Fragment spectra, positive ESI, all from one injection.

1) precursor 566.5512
**DOMINANT, > 50 %** 310.310 [C20H40NO+]; 282.277
**MAJOR, 20–50 %** 566.545; 328.321 [C20H42NO2+]; 300.289 [C18H38NO2+]
**MINOR, 5–20 %** 311.292 [C20H39O2+]; 283.284; 195.036; 163.074; 133.065 [C9H9O+]
**TRACE, ≤ 5 %** 277.128; 220.166; 147.079; 107.047
What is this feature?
Ion C36H72NO3+, likely [M+H]+ of C36H71NO3; structure open. Likely class: Fatty Acyls. Elutes at 12.3 min.
Structure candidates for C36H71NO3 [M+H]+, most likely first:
0.06 N-hexadecanoyl-N-(2-hydroxyethyl)octadecanamide, CCCCCCCCCCCCCCCCCC(=O)N(CCO)C(=O)CCCCCCCCCCCCCCC
0.03 CCCCCCCCCCCCCCCCCC(=O)NCCOC(=O)CCCCCCCCCCCCCCC (in silico)
0.03 CCCCCCCCCCCCCCCCCC(=O)OCCNC(=O)CCCCCCCCCCCCCCC (in silico)
0.88 none of these

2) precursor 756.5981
**DOMINANT, > 50 %** 738.593 [C43H80NO8+ loss of H2O]; 576.529; 558.520
**MAJOR, 20–50 %** 756.594 [C43H82NO9+ (precursor)]; 738.562; 276.269 [C19H34N+]
**MINOR, 5–20 %** 560.532; 304.300 [C21H38N+]; 259.241 [C19H31+]
**TRACE, ≤ 5 %** 738.654; 594.573; 396.361; 384.326 [C26H42NO+]; 300.286
Annotation?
Ion C43H82NO9+, likely [M+H]+ of C43H81NO9; structure open. Likely class: Sphingolipids. Elutes at 11.2 min.

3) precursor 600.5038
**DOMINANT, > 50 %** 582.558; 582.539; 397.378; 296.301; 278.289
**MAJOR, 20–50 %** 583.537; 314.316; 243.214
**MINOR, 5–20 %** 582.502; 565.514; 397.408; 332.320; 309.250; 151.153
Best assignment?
Not annotated. Elutes at 11.2 min.

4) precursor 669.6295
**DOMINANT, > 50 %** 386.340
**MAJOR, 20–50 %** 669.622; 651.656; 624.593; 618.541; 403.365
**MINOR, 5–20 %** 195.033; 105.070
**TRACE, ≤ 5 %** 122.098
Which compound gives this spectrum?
No confident match or formula. Elutes at 11.6 min.

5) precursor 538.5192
**DOMINANT, > 50 %** 264.268 [C18H34N+]
**MAJOR, 20–50 %** 520.506 [C34H66NO2+ loss of H2O]
**MINOR, 5–20 %** 538.515 [C34H68NO3+ (precursor)]; 502.501 [C34H64NO+ loss of 2 H2O]; 296.260 [C18H34NO2+]; 282.281 [C18H36NO+]; 252.271 [C17H34N+]
**TRACE, ≤ 5 %** 283.046; 281.045; 256.262; 236.242; 95.086
Which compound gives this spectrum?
Head-group and chain ions give ceramide: Cer 18:1;O2/16:0, C34H67NO3, [M+H]+. Elutes at 11.3 min.

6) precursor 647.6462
**DOMINANT, > 50 %** 647.642 [C42H83N2O2+ (precursor)]
**MAJOR, 20–50 %** 383.402 [C24H51N2O+]
**MINOR, 5–20 %** 381.382 [C24H49N2O+]; 364.351; 100.114
**TRACE, ≤ 5 %** 611.464; 588.547; 550.560 [C36H72NO2+ loss of C6H11N]; 383.381; 366.375 [C24H48NO+]; 364.368; 133.080; 117.140; 83.090
Which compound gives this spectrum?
Ion C42H83N2O2+, likely [M+H]+ of C42H82N2O2; structure open. Likely class: Fatty Acyls. Elutes at 11.9 min.
Structure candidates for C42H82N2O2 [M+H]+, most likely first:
0.20 CCCCCCCCC=CCCCCCCCC(=O)NCCCCC(C)NC(=O)CCCCCCCCCCCCCCCCC
0.13 CCCCCCCCC=CCCCCCCCC(=O)NCCCCCCNC(=O)CCCCCCCCCCCCCCCCC (in silico)
0.67 none of these

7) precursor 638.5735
**DOMINANT, > 50 %** 339.289 [C21H39O3+]
**MAJOR, 20–50 %** 603.532 [C39H71O4+ loss of H2O + NH3]
**MINOR, 5–20 %** 620.635; 620.617; 603.567; 603.506; 593.598; 356.376; 338.348
**TRACE, ≤ 5 %** 621.544; 381.387
Which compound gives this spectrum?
Head-group and chain ions give diacylglycerol: DG 18:1_18:1, C39H72O5, [M+NH4]+. Elutes at 12.0 min.

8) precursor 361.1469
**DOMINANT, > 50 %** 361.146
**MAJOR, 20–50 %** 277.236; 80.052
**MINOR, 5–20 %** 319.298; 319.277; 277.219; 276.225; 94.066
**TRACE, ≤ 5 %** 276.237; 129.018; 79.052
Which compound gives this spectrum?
Unknown. Elutes at 12.1 min.

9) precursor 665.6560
**DOMINANT, > 50 %** 647.645 [C42H83N2O2+ loss of H2O]
**MAJOR, 20–50 %** 665.653 [C42H85N2O3+ (precursor)]; 381.385 [C24H49N2O+]
**MINOR, 5–20 %** 384.327; 383.401 [C24H51N2O+]; 100.113 [C6H14N+]
**TRACE, ≤ 5 %** 629.632; 401.351; 366.385; 366.369; 364.353
What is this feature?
Ion C42H85N2O3+, likely [M+H]+ of C42H84N2O3; structure open. Elutes at 11.0 min.
Structure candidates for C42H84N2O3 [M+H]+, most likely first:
0.16 CCCCCCCCCCCCCCCCCC(=O)NCCCCCCNC(=O)CCCCCCCCCCC(O)CCCCCC (in silico)
0.04 CCCCCCCCCCCCCCCCCC(=O)NCCCCCCNC(=O)CC(O)CCCCCCCCCCCCCCC (in silico)
0.80 none of these

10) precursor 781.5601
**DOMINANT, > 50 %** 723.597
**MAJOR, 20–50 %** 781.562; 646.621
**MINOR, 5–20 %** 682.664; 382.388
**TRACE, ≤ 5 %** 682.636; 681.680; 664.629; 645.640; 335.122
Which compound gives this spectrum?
No annotation. Elutes at 11.7 min.

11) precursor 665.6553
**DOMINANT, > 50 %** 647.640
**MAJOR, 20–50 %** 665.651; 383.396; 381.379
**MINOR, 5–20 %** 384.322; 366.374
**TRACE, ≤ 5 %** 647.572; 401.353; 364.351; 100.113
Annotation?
Unassigned. Elutes at 11.1 min.

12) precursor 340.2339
**DOMINANT, > 50 %** 295.213 [C14H31O6+ loss of CH3NO]; 89.060 [C4H9O2+]; 73.030 [C3H5O2+]; 45.037
**MAJOR, 20–50 %** 133.085; 101.097 [C6H13O+]; 57.073
**MINOR, 5–20 %** 251.185 [C12H27O5+ loss of C3H7NO2]; 239.149 [C10H23O6+]; 189.151 [C10H21O3+]; 165.070; 83.085 [C6H11+]
**TRACE, ≤ 5 %** 221.143
Which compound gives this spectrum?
Ion C15H34NO7+, likely [M+NH4]+ of C15H30O7; structure open. Elutes at 13.1 min.
Structure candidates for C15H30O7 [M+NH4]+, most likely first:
0.23 CCCCOCCOCCOCCOCCOCCOC=O (in silico)
0.77 none of these

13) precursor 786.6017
**DOMINANT, > 50 %** 786.596 [C44H85NO8P+ (precursor)]; 184.073 [C5H15NO4P+]
**MINOR, 5–20 %** 681.630; 589.513; 136.064
**TRACE, ≤ 5 %** 751.633; 733.625; 723.686; 669.646 [C42H85O5+]; 668.611 [C41H83NO3P+]; 662.501; 409.385 [C30H49+]; 353.317; 102.129 [C6H16N+]
What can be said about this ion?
phosphatidylcholine; PC 36:2; C44H84NO8P; [M+H]+. Sum composition; the individual chains are not resolved. Elutes at 11.1 min.

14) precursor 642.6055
**DOMINANT, > 50 %** 642.602 [C39H80NO5+ (precursor)]; 624.593 [C39H78NO4+ loss of H2O]
**MAJOR, 20–50 %** 312.325 [C20H42NO+]
**MINOR, 5–20 %** 606.584 [C39H76NO3+ loss of 2 H2O]; 563.459; 360.328; 294.316 [C20H40N+]
**TRACE, ≤ 5 %** 624.474; 624.450; 588.561 [C35H74NO5+ loss of C4H6]; 544.535 [C33H70NO4+ loss of C6H10O]; 374.232; 330.301 [C19H40NO3+]; 318.280 [C21H36NO+]
What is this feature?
Lipid Cer 39:0;O4 (C39H79NO5, [M+H]+); chains and positions are not fixed. Elutes at 11.7 min.

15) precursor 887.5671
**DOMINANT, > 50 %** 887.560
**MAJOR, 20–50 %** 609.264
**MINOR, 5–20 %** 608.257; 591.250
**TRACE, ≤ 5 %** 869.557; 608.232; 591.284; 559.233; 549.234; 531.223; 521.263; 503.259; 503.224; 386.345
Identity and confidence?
No annotation. Elutes at 11.8 min.

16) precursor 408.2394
**DOMINANT, > 50 %** 181.087 [C10H13O3+]; 133.065 [C9H9O+]
**MAJOR, 20–50 %** 147.082 [C10H11O+]; 107.049 [C7H7O+]
**MINOR, 5–20 %** 391.229; 149.025 [C8H5O3+]; 135.078; 119.084; 105.071 [C8H9+]
**TRACE, ≤ 5 %** 165.102; 145.063; 121.064 [C8H9O+]; 91.057; 80.053
What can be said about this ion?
Ion C22H34NO6+, likely [M+NH4]+ of C22H30O6; structure open. Elutes at 13.1 min.

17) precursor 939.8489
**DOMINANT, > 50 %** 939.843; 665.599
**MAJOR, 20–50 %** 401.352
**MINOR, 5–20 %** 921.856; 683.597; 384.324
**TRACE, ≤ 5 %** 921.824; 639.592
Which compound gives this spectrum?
Not annotated. Elutes at 12.3 min.

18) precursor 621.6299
**DOMINANT, > 50 %** 621.628 [C40H81N2O2+ (precursor)]
**MAJOR, 20–50 %** 383.401 [C24H51N2O+]
**MINOR, 5–20 %** 355.368 [C22H47N2O+]; 338.344 [C22H44NO+]; 100.113 [C6H14N+]
**TRACE, ≤ 5 %** 366.383; 366.367; 366.354; 335.243; 335.122; 124.008; 117.137
Identity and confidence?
Ion C40H81N2O2+, likely [M+H]+ of C40H80N2O2; structure open. Likely class: Fatty Acyls. Elutes at 11.8 min.
Structure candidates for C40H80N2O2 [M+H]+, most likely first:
0.19 CCCCCCCCCCCCCCCCCC(=O)NCCCCCCNC(=O)CCCCCCCCCCCCCCC (in silico)
0.07 N-[(5R)-5-(hexadecanoylamino)hexyl]octadecanamide, CCCCCCCCCCCCCCCCCC(=O)NCCCCC(C)NC(=O)CCCCCCCCCCCCCCC
0.04 N-[(2R)-6-(hexadecanoylamino)hexan-2-yl]octadecanamide, CCCCCCCCCCCCCCCCCC(=O)NC(C)CCCCNC(=O)CCCCCCCCCCCCCCC
0.70 none of these

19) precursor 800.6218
**DOMINANT, > 50 %** 665.591
**MAJOR, 20–50 %** 800.626 [C45H86NO10+ (precursor)]; 701.619; 683.604; 603.531 [C39H71O4+]; 401.354; 384.327 [C26H42NO+]; 339.290 [C21H39O3+]
**MINOR, 5–20 %** 741.701; 723.675; 523.471 [C33H63O4+]; 184.073
**TRACE, ≤ 5 %** 665.651 [C43H85O4+]; 100.113 [C6H14N+]
What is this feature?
Formula only (level 4): ion C45H86NO10+; adduct uncertain. Elutes at 11.4 min.

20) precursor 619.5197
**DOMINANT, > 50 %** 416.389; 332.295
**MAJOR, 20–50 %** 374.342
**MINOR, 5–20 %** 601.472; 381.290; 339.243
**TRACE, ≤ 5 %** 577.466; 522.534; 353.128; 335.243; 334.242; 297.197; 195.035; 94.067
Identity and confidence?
Unassigned. Elutes at 11.6 min.

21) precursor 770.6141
**DOMINANT, > 50 %** 752.603 [C44H82NO8+ loss of H2O]; 572.540 [C38H70NO2+]; 262.251
**MAJOR, 20–50 %** 590.544
**MINOR, 5–20 %** 574.575; 574.542; 560.530 [C33H70NO5+]; 328.324 [C20H42NO2+]; 250.252 [C17H32N+]; 245.228 [C18H29+]
**TRACE, ≤ 5 %** 608.577; 580.560; 401.347; 310.312 [C20H40NO+]
What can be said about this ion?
Ion C44H84NO9+, likely [M+H]+ of C44H83NO9; structure open. Likely class: Sphingolipids. Elutes at 11.5 min.

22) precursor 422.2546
**DOMINANT, > 50 %** 147.081 [C10H11O+]; 133.066 [C9H9O+]; 121.063; 107.050 [C7H7O+]
**MAJOR, 20–50 %** 181.086 [C10H13O3+]; 145.065 [C10H9O+]; 119.084; 105.070 [C8H9+]
**MINOR, 5–20 %** 173.087; 165.090 [C10H13O2+]; 163.085; 135.081 [C9H11O+]; 91.057; 73.030 [C3H5O2+]
Which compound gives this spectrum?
Ion C23H36NO6+, likely [M+NH4]+ of C23H32O6; structure open. Elutes at 12.9 min.

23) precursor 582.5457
**DOMINANT, > 50 %** 564.535 [C36H70NO3+ loss of H2O]
**MAJOR, 20–50 %** 582.543 [C36H72NO4+ (precursor)]
**MINOR, 5–20 %** 546.527 [C36H68NO2+ loss of 2 H2O]; 518.534 [C35H68NO+ loss of CH2O2 + H2O]; 324.322; 278.284 [C19H36N+]
**TRACE, ≤ 5 %** 536.546 [C35H70NO2+ loss of CH2O2]; 306.318; 284.286; 266.286; 264.269
What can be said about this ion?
Ion C36H72NO4+, likely [M+H]+ of C36H71NO4; structure open. Elutes at 11.3 min.

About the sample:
Source given for the study: unidentified soil organisms
MS platform: TripleTOF 5600
Study design: Untargeted metabolomics of soil samples was used to study how soil metabolites change under different nitrogen deposition conditions.
Material: soil
Method: positive mode, TripleTOF 5600
Project: Nitrogen deposition soil samples
Tags: untargeted soil metabolomics
